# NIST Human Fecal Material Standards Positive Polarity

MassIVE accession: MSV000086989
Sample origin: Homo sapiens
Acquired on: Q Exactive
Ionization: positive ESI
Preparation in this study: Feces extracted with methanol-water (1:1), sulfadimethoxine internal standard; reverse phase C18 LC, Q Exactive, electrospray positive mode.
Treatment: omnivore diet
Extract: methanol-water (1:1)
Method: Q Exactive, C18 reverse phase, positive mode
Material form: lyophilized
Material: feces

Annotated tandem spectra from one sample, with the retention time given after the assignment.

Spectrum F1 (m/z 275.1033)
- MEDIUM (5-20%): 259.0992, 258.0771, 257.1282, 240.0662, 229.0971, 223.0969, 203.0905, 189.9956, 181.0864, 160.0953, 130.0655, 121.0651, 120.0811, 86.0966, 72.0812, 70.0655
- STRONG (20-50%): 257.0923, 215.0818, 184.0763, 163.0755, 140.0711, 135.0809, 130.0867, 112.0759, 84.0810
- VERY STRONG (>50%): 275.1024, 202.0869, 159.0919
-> Level 4: C14H14N2O4 | [M+H]+. RT = 149 s.
Peak assignments: 70.0655: C4H8N+ | 72.0812: C4H10N+ | 84.0810: C5H10N+ | 112.0759: C6H10NO+ | 120.0811: C8H10N+ | 121.0651: C8H9O+ | 130.0655: C9H8N+ | 135.0809: C9H11O+ | 140.0711: C7H10NO2+ | 159.0919: C10H11N2+ | 163.0755: C10H11O2+ | 181.0864: C10H13O3+ (loss of C4H2N2O) | 184.0763: C12H10NO+ (loss of C2H5NO3) | 202.0869: C12H12NO2+ (loss of C2H3NO2) | 215.0818: C12H11N2O2+ (loss of C2H4O2) | 229.0971: C13H13N2O2+ (loss of CH2O2) | 240.0662: C14H10NO3+ (loss of H2O + NH3) | 257.0923: C14H13N2O3+ (loss of H2O) | 258.0771: C14H12NO4+ (loss of NH3) | 275.1024: precursor

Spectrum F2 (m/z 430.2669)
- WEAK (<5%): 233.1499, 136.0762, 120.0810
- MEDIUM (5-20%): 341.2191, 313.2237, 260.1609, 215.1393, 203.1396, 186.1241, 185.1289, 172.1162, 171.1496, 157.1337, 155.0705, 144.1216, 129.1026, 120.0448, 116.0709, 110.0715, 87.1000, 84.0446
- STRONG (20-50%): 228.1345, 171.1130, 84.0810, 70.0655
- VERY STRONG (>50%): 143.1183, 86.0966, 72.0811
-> Ion C19H36N5O6+, likely [M+H]+ of C19H35N5O6; structure open. Likely class: Polypeptides. Confidence 0.96. RT = 133 s.
Peak assignments: 70.0655: C4H8N+ | 72.0811: C4H10N+ | 84.0446: C4H6NO+ | 84.0810: C5H10N+ | 86.0966: C5H12N+ | 110.0715: C5H8N3+ | 116.0709: C5H10NO2+ | 120.0448: C7H6NO+ | 120.0810: C8H10N+ | 129.1026: C6H13N2O+ | 136.0762: C8H10NO+ | 143.1183: C7H15N2O+ | 155.0705: C8H11O3+ | 157.1337: C8H17N2O+ | 171.1130: C8H15N2O2+ | 171.1496: C9H19N2O+ | 185.1289: C9H17N2O2+ | 186.1241: C8H16N3O2+ | 203.1396: C9H19N2O3+ | 215.1393: C10H19N2O3+ | 228.1345: C10H18N3O3+ | 233.1499: C10H21N2O4+ | 260.1609: C11H22N3O4+ | 313.2237: C15H29N4O3+ | 341.2191: C16H29N4O4+ (loss of C3H7NO2)

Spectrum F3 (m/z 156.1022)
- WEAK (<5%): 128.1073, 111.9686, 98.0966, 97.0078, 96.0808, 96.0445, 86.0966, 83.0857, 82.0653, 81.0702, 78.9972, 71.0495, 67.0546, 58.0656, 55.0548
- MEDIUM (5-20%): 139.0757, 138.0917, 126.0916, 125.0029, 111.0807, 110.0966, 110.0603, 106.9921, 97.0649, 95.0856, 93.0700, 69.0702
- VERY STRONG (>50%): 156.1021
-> The ion is C8H14NO2+. Confidence 0.99. RT = 151 s.
Peak assignments: 55.0548: C4H7+ | 58.0656: C3H8N+ (loss of C5H6O2) | 67.0546: C5H7+ (loss of C3H7NO2) | 69.0702: C5H9+ (loss of C3H5NO2) | 71.0495: C4H7O+ (loss of C4H7NO) | 81.0702: C6H9+ (loss of C2H5NO2) | 82.0653: C5H8N+ (loss of C3H6O2) | 83.0857: C6H11+ (loss of C2H3NO2) | 86.0966: C5H12N+ (loss of C3H2O2) | 93.0700: C7H9+ (loss of CH5NO2) | 95.0856: C7H11+ (loss of CH3NO2) | 96.0445: C5H6NO+ (loss of C3H8O) | 96.0808: C6H10N+ (loss of C2H4O2) | 97.0649: C6H9O+ (loss of C2H5NO) | 98.0966: C6H12N+ (loss of C2H2O2) | 110.0603: C6H8NO+ (loss of C2H6O) | 110.0966: C7H12N+ (loss of CH2O2) | 111.0807: C7H11O+ (loss of CH3NO) | 126.0916: C7H12NO+ (loss of CH2O) | 128.1073: C7H14NO+ (loss of CO) | 138.0917: C8H12NO+ (loss of H2O) | 139.0757: C8H11O2+ (loss of NH3) | 156.1021: precursor

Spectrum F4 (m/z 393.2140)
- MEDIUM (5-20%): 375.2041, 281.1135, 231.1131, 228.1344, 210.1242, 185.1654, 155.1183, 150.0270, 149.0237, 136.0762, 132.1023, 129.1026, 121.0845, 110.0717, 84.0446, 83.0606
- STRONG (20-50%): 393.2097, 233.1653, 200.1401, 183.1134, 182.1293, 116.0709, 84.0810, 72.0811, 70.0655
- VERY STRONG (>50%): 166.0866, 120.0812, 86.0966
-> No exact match. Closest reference: Glu-Val-Phe, CC(C)C(N=C(O)C(N)CCC(=O)O)C(O)=NC(Cc1ccccc1)C(=O)O ([M+H]+ 394.1973), shifted by -0.9840 (+HN -O). That gives C19H28N4O5 ([M+H]+). The scaffold is a hypothesis. RT = 143 s.
Peak assignments: 70.0655: C4H8N+ | 72.0811: C4H10N+ | 83.0606: C4H7N2+ | 84.0446: C4H6NO+ | 84.0810: C5H10N+ | 86.0966: C5H12N+ | 110.0717: C5H8N3+ | 116.0709: C5H10NO2+ | 120.0812: C8H10N+ | 129.1026: C6H13N2O+ | 136.0762: C8H10NO+ | 155.1183: C8H15N2O+ | 166.0866: C9H12NO2+ | 182.1293: C9H16N3O+ | 183.1134: C9H15N2O2+ | 185.1654: C10H21N2O+ | 200.1401: C9H18N3O2+ | 210.1242: C10H16N3O2+ | 228.1344: C10H18N3O3+ | 393.2097: precursor

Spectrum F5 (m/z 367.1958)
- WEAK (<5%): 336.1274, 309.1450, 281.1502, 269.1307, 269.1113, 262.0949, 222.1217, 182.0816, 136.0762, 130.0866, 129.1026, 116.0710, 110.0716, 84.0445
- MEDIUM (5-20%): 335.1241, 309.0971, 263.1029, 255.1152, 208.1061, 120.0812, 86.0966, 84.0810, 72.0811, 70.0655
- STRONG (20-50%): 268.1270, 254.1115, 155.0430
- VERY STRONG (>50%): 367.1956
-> Ion C15H28N4NaO5+, likely [M+Na]+ of C15H28N4O5; structure open. Confidence 0.96. RT = 128 s.
Peak assignments: 70.0655: C4H8N+ | 72.0811: C4H10N+ | 84.0445: C4H6NO+ | 84.0810: C5H10N+ | 86.0966: C5H12N+ | 110.0716: C5H8N3+ | 116.0710: C5H10NO2+ | 120.0812: C8H10N+ | 129.1026: C6H13N2O+ | 130.0866: C6H12NO2+ | 136.0762: C8H10NO+ | 155.0430: C4H8N2NaO3+ | 182.0816: C9H12NO3+ | 208.1061: C8H15N3NaO2+ | 222.1217: C9H17N3NaO2+ | 254.1115: C9H17N3NaO4+ | 268.1270: C10H19N3NaO4+ (loss of C5H9NO) | 269.1113: C10H18N2NaO5+ (loss of C5H10N2) | 281.1502: C14H21N2O4+ (loss of CH7N2NaO) | 367.1956: precursor

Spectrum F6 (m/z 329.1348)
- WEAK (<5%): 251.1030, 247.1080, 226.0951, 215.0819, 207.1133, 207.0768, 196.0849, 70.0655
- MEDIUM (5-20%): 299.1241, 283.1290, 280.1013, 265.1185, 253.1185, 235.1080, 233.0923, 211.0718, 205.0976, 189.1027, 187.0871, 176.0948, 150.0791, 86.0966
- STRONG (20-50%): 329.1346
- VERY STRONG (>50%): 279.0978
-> Ion C14H21N2O7+, likely [M+H]+ of C14H20N2O7; structure open. Confidence 0.96. RT = 134 s.
Candidates for C14H20N2O7 [M+H]+, with the chance of each: CC=C(NC1=C(OC)C(=NCC(=O)O)CC(O)(CO)C1)C(=O)O: 0.21 | COC1=C(NC(C(=O)O)C(C)O)C=C(CO)CC1=NCC(=O)O (in silico): 0.07 | not listed: 0.72
Peak assignments: 70.0655: C4H8N+ | 86.0966: C5H12N+ | 176.0948: C10H12N2O+• | 187.0871: C11H11N2O+ | 189.1027: C11H13N2O+ | 205.0976: C11H13N2O2+ | 211.0718: C9H11N2O4+ | 233.0923: C12H13N2O3+ (loss of C2H8O4) | 235.1080: C12H15N2O3+ (loss of C2H6O4) | 253.1185: C12H17N2O4+ (loss of C2H4O3) | 265.1185: C13H17N2O4+ (loss of CH2O2 + H2O) | 279.0978: C13H15N2O5+ (loss of CH6O2) | 283.1290: C13H19N2O5+ (loss of CH2O2) | 299.1241: C13H19N2O6+ (loss of CH2O) | 329.1346: precursor

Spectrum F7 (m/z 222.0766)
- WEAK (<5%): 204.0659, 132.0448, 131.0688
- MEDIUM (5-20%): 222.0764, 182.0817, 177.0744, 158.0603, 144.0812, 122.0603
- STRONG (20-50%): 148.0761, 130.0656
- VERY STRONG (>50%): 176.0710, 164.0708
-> Ion C11H12NO4+, likely [M+H]+ of C11H11NO4; structure open. Confidence 0.97. RT = 139 s.
Peak assignments: 122.0603: C7H8NO+ | 130.0656: C9H8N+ (loss of C2H4O4) | 132.0448: C8H6NO+ (loss of C3H6O3) | 144.0812: C10H10N+ (loss of CH2O4) | 148.0761: C9H10NO+ (loss of C2H2O3) | 158.0603: C10H8NO+ (loss of CH2O2 + H2O) | 164.0708: C9H10NO2+ (loss of C2H2O2) | 176.0710: C10H10NO2+ (loss of CH2O2) | 204.0659: C11H10NO3+ (loss of H2O) | 222.0764: precursor

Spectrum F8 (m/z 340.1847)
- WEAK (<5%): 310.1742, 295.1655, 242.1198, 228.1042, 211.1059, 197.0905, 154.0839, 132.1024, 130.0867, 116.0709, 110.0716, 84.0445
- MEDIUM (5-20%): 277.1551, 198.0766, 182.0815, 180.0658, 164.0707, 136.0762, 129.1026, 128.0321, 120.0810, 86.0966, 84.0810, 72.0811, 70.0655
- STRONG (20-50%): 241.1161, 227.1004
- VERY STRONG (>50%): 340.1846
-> Ion C14H27N3NaO5+, likely [M+Na]+ of C14H27N3O5; structure open. Confidence 0.95. RT = 129 s.
Peak assignments: 70.0655: C4H8N+ | 72.0811: C4H10N+ | 84.0445: C4H6NO+ | 84.0810: C5H10N+ | 86.0966: C5H12N+ | 110.0716: C5H8N3+ | 116.0709: C5H10NO2+ | 120.0810: C8H10N+ | 128.0321: C3H7NNaO3+ | 129.1026: C6H13N2O+ | 130.0867: C6H12NO2+ | 132.1024: C6H14NO2+ | 136.0762: C8H10NO+ | 154.0839: C6H13NNaO2+ | 164.0707: C9H10NO2+ | 180.0658: C9H10NO3+ | 182.0815: C9H12NO3+ | 197.0905: C7H14N2NaO3+ | 198.0766: C9H12NO4+ | 211.1059: C8H16N2NaO3+ | 227.1004: C8H16N2NaO4+ | 241.1161: C9H18N2NaO4+ (loss of C5H9NO) | 310.1742: C13H25N3NaO4+ (loss of CH2O) | 340.1846: precursor

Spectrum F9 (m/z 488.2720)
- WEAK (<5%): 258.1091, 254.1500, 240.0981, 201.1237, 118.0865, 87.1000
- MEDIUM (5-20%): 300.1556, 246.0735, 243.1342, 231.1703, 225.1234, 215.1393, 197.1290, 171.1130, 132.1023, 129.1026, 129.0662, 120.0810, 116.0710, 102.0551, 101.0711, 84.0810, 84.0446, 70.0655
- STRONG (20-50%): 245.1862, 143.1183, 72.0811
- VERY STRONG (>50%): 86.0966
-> Ion C21H38N5O8+, likely [M+H]+ of C21H37N5O8; structure open. Confidence 0.92. RT = 140 s.
Peak assignments: 70.0655: C4H8N+ | 72.0811: C4H10N+ | 84.0446: C4H6NO+ | 84.0810: C5H10N+ | 86.0966: C5H12N+ | 101.0711: C4H9N2O+ | 102.0551: C4H8NO2+ | 116.0710: C5H10NO2+ | 118.0865: C5H12NO2+ | 120.0810: C8H10N+ | 129.0662: C5H9N2O2+ | 129.1026: C6H13N2O+ | 132.1023: C6H14NO2+ | 143.1183: C7H15N2O+ | 171.1130: C8H15N2O2+ | 197.1290: C10H17N2O2+ | 201.1237: C9H17N2O3+ | 215.1393: C10H19N2O3+ | 225.1234: C11H17N2O3+ | 231.1703: C11H23N2O3+ | 243.1342: C11H19N2O4+ | 245.1862: C12H25N2O3+ | 254.1500: C12H20N3O3+ | 258.1091: C10H16N3O5+ | 300.1556: C13H22N3O5+

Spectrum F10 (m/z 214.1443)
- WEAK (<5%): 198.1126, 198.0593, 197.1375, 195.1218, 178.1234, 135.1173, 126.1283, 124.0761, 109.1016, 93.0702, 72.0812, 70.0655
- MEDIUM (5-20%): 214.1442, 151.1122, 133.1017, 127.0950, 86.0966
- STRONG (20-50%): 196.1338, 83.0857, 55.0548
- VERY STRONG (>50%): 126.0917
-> The ion is C11H20NO3+. Confidence 1.00. RT = 162 s.
Peak assignments: 55.0548: C4H7+ | 70.0655: C4H8N+ | 72.0812: C4H10N+ | 83.0857: C6H11+ | 86.0966: C5H12N+ | 124.0761: C7H10NO+ (loss of C4H10O2) | 126.0917: C7H12NO+ (loss of C4H8O2) | 133.1017: C10H13+ (loss of CH7NO3) | 135.1173: C10H15+ (loss of CH5NO3) | 151.1122: C10H15O+ (loss of CH5NO2) | 196.1338: C11H18NO2+ (loss of H2O) | 198.1126: C10H16NO3+ (loss of CH4) | 214.1442: precursor

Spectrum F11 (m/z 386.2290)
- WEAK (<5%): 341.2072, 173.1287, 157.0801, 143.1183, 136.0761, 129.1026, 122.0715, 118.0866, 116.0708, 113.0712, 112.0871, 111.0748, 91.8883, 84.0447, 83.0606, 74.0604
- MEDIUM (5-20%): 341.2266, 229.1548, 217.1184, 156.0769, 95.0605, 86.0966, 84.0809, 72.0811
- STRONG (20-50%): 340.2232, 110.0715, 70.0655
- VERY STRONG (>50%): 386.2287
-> Best ion formula, uncertain: C18H32N3O6+. Confidence 0.74. RT = 116 s.
Peak assignments: 70.0655: C4H8N+ | 72.0811: C4H10N+ | 83.0606: C4H7N2+ | 84.0447: C4H6NO+ | 84.0809: C5H10N+ | 86.0966: C5H12N+ | 95.0605: C5H7N2+ | 110.0715: C5H8N3+ | 112.0871: C5H10N3+ | 113.0712: C5H9N2O+ | 116.0708: C5H10NO2+ | 122.0715: C6H8N3+ | 129.1026: C6H13N2O+ | 136.0761: C8H10NO+ | 143.1183: C7H15N2O+ | 156.0769: C6H10N3O2+ | 173.1287: C8H17N2O2+ | 217.1184: C9H17N2O4+ | 229.1548: C11H21N2O3+ | 340.2232: C17H30N3O4+ (loss of CH2O2) | 386.2287: precursor

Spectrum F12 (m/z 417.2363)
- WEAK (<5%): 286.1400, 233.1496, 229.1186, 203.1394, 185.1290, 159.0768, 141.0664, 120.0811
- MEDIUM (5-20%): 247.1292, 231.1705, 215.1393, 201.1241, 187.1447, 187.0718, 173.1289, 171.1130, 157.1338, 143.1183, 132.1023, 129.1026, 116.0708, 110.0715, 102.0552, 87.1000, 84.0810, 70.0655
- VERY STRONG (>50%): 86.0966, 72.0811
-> Ion C18H33N4O7+, likely [M+H]+ of C18H32N4O7; structure open. Confidence 0.96. RT = 137 s.
Peak assignments: 70.0655: C4H8N+ | 72.0811: C4H10N+ | 84.0810: C5H10N+ | 86.0966: C5H12N+ | 102.0552: C4H8NO2+ | 110.0715: C5H8N3+ | 116.0708: C5H10NO2+ | 120.0811: C8H10N+ | 129.1026: C6H13N2O+ | 132.1023: C6H14NO2+ | 141.0664: C6H9N2O2+ | 143.1183: C7H15N2O+ | 157.1338: C8H17N2O+ | 159.0768: C6H11N2O3+ | 171.1130: C8H15N2O2+ | 173.1289: C8H17N2O2+ | 185.1290: C9H17N2O2+ | 187.0718: C7H11N2O4+ | 187.1447: C9H19N2O2+ | 201.1241: C9H17N2O3+ | 203.1394: C9H19N2O3+ | 215.1393: C10H19N2O3+ | 229.1186: C10H17N2O4+ | 231.1705: C11H23N2O3+ | 233.1496: C10H21N2O4+ | 247.1292: C10H19N2O5+ | 286.1400: C12H20N3O5+

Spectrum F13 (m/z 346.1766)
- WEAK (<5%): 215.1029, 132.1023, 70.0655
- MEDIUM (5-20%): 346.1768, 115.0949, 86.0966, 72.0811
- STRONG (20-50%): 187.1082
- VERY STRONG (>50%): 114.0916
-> The ion is C18H24N3O4+. Confidence 0.92. RT = 131 s.
Peak assignments: 72.0811: C4H10N+ | 86.0966: C5H12N+ | 114.0916: C6H12NO+ | 187.1082: C8H15N2O3+ | 215.1029: C9H15N2O4+ | 346.1768: precursor

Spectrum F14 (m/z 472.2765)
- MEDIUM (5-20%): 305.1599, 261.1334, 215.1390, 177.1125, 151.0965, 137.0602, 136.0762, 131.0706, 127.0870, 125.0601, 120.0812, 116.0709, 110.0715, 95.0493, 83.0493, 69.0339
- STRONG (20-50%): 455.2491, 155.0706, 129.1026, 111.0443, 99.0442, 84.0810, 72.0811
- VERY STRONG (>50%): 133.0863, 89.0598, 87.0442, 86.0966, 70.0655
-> The ion is C20H42NO11+. Confidence 0.97. RT = 148 s.
Peak assignments: 69.0339: C4H5O+ | 83.0493: C5H7O+ | 87.0442: C4H7O2+ | 89.0598: C4H9O2+ | 95.0493: C6H7O+ | 99.0442: C5H7O2+ | 111.0443: C6H7O2+ | 125.0601: C7H9O2+ | 131.0706: C6H11O3+ | 133.0863: C6H13O3+ | 137.0602: C8H9O2+ | 151.0965: C6H15O4+ | 155.0706: C8H11O3+ | 177.1125: C8H17O4+ | 455.2491: C20H39O11+ (loss of NH3)

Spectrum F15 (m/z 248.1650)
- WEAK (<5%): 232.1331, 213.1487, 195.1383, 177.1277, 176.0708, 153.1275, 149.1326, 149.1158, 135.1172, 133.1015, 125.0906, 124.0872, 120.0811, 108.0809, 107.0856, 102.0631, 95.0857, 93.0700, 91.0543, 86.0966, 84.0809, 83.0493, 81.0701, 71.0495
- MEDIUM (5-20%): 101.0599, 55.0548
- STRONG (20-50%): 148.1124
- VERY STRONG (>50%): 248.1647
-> The ion is C15H22NO2+. Confidence 0.99. RT = 144 s.
Peak assignments: 55.0548: C4H7+ | 81.0701: C6H9+ | 83.0493: C5H7O+ | 84.0809: C5H10N+ | 86.0966: C5H12N+ | 93.0700: C7H9+ | 95.0857: C7H11+ | 101.0599: C5H9O2+ | 107.0856: C8H11+ | 120.0811: C8H10N+ | 135.1172: C10H15+ | 148.1124: C10H14N+ | 149.1326: C11H17+ (loss of C4H5NO2) | 153.1275: C10H17O+ (loss of C5H5NO) | 177.1277: C12H17O+ (loss of C3H5NO) | 195.1383: C12H19O2+ (loss of C3H3N) | 232.1331: C14H18NO2+ (loss of CH4) | 248.1647: precursor

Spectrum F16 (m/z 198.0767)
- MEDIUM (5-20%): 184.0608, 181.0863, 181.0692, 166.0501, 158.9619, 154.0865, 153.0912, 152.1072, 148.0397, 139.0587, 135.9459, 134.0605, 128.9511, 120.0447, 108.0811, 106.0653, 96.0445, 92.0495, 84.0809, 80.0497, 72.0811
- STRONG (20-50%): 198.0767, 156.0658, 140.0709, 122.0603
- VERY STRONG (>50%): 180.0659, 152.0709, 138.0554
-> Best ion formula, uncertain: C9H12NO4+. May be an in-source fragment. Confidence 0.78. RT = 120 s.
Peak assignments: 80.0497: C5H6N+ | 84.0809: C5H10N+ | 92.0495: C6H6N+ | 96.0445: C5H6NO+ | 106.0653: C7H8N+ (loss of C2H4O4) | 108.0811: C7H10N+ (loss of C2H2O4) | 120.0447: C7H6NO+ (loss of C2H6O3) | 122.0603: C7H8NO+ (loss of C2H4O3) | 134.0605: C8H8NO+ (loss of CH2O2 + H2O) | 138.0554: C7H8NO2+ (loss of C2H4O2) | 140.0709: C7H10NO2+ (loss of C2H2O2) | 148.0397: C8H6NO2+ (loss of CH6O2) | 152.0709: C8H10NO2+ (loss of CH2O2) | 154.0865: C8H12NO2+ (loss of CO2) | 156.0658: C7H10NO3+ (loss of C2H2O) | 166.0501: C8H8NO3+ (loss of CH4O) | 180.0659: C9H10NO3+ (loss of H2O) | 184.0608: C8H10NO4+ (loss of CH2) | 198.0767: precursor

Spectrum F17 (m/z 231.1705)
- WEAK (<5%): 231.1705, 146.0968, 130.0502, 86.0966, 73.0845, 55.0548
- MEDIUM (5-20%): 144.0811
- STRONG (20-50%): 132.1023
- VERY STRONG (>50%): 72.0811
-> Ion C11H23N2O3+, likely [M+H]+ of C11H22N2O3; structure open. Confidence 0.96. RT = 122 s.
Candidates for C11H22N2O3 [M+H]+, with the chance of each: Valylleucine, CC(C)CC(NC(=O)C(N)C(C)C)C(=O)O: 0.08 | ValylIsoleucine, CCC(C)C(NC(=O)C(N)C(C)C)C(=O)O: 0.05 | not listed: 0.87
Peak assignments: 55.0548: C4H7+ | 72.0811: C4H10N+ | 86.0966: C5H12N+ | 132.1023: C6H14NO2+ (loss of C5H9NO) | 231.1705: precursor

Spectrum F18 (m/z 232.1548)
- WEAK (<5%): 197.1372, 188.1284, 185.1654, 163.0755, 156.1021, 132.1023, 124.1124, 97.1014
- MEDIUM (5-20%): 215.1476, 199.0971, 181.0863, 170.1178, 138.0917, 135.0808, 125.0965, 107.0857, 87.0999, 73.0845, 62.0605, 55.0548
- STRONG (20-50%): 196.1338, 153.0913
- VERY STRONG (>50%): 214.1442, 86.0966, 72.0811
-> The ion is C11H22NO4+. Confidence 0.99. RT = 152 s.
Peak assignments: 55.0548: C4H7+ | 62.0605: C2H8NO+ | 72.0811: C4H10N+ | 86.0966: C5H12N+ | 107.0857: C8H11+ | 125.0965: C8H13O+ | 132.1023: C6H14NO2+ | 135.0808: C9H11O+ (loss of C2H11NO3) | 138.0917: C8H12NO+ (loss of C3H10O3) | 153.0913: C9H13O2+ (loss of C2H9NO2) | 170.1178: C9H16NO2+ (loss of C2H6O2) | 188.1284: C9H18NO3+ (loss of C2H4O) | 196.1338: C11H18NO2+ (loss of 2 H2O) | 214.1442: C11H20NO3+ (loss of H2O)

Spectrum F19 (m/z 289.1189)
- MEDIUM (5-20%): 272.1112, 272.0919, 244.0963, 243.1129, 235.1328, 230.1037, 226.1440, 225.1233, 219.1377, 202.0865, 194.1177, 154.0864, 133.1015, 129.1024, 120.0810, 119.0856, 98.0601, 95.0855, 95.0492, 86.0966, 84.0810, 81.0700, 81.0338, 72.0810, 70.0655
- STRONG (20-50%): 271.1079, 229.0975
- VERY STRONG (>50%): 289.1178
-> The ion is C15H17N2O4+. Confidence 0.97. RT = 162 s.
Peak assignments: 70.0655: C4H8N+ | 72.0810: C4H10N+ | 81.0338: C5H5O+ | 81.0700: C6H9+ | 84.0810: C5H10N+ | 86.0966: C5H12N+ | 95.0492: C6H7O+ | 95.0855: C7H11+ | 98.0601: C5H8NO+ | 119.0856: C9H11+ | 120.0810: C8H10N+ | 133.1015: C10H13+ | 154.0864: C8H12NO2+ | 202.0865: C12H12NO2+ (loss of C3H5NO2) | 229.0975: C13H13N2O2+ (loss of C2H4O2) | 243.1129: C14H15N2O2+ (loss of CH2O2) | 271.1079: C15H15N2O3+ (loss of H2O) | 272.0919: C15H14NO4+ (loss of NH3) | 289.1178: precursor

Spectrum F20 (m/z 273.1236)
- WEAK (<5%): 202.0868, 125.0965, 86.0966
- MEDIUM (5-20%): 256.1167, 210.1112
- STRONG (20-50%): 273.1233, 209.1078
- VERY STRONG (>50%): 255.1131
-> Ion C15H17N2O3+, likely [M+H]+ of C15H16N2O3; structure open. Confidence 0.79. RT = 145 s.
Peak assignments: 125.0965: C8H13O+ | 209.1078: C14H13N2+ (loss of CH2O2 + H2O) | 255.1131: C15H15N2O2+ (loss of H2O) | 273.1233: precursor

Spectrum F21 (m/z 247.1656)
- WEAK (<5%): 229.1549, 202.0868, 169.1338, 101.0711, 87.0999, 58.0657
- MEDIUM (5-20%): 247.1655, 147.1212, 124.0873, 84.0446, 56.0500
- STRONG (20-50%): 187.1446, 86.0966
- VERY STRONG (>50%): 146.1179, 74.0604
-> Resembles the [M+H]+ spectrum of Thr-Ile (CCC(C)C(NC(=O)C(N)C(C)O)C(=O)O, m/z 233.1496); the precursor differs by +CH2. Ion C11H23N2O4+, neutral C11H22N2O4. Likely change: one more CH2 (methylated form or homolog). The scaffold is a hypothesis. RT = 133 s.
Peak assignments: 56.0500: C3H6N+ | 58.0657: C3H8N+ | 74.0604: C3H8NO+ | 84.0446: C4H6NO+ | 86.0966: C5H12N+ | 101.0711: C4H9N2O+ | 146.1179: C7H16NO2+ | 169.1338: C9H17N2O+ (loss of C2H6O3) | 187.1446: C9H19N2O2+ (loss of C2H4O2) | 229.1549: C11H21N2O3+ (loss of H2O) | 247.1655: precursor

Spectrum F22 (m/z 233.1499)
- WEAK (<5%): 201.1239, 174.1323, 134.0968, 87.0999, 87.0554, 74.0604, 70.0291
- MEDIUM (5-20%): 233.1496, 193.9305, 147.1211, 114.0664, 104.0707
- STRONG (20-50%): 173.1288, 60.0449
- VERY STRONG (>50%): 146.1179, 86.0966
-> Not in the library, but it fragments like Ser-Ile (CCC(C)C(NC(=O)C(N)CO)C(=O)O) offset by +14.0157 = +CH2. Formula C10H20N2O4, [M+H]+. Suggests one more CH2 (methylated form or homolog). Treat the relationship as a lead only. RT = 116 s.
Peak assignments: 60.0449: C2H6NO+ | 74.0604: C3H8NO+ | 86.0966: C5H12N+ | 87.0554: C3H7N2O+ | 146.1179: C7H16NO2+ (loss of C3H5NO2) | 173.1288: C8H17N2O2+ (loss of C2H4O2) | 201.1239: C9H17N2O3+ (loss of CH4O) | 233.1496: precursor
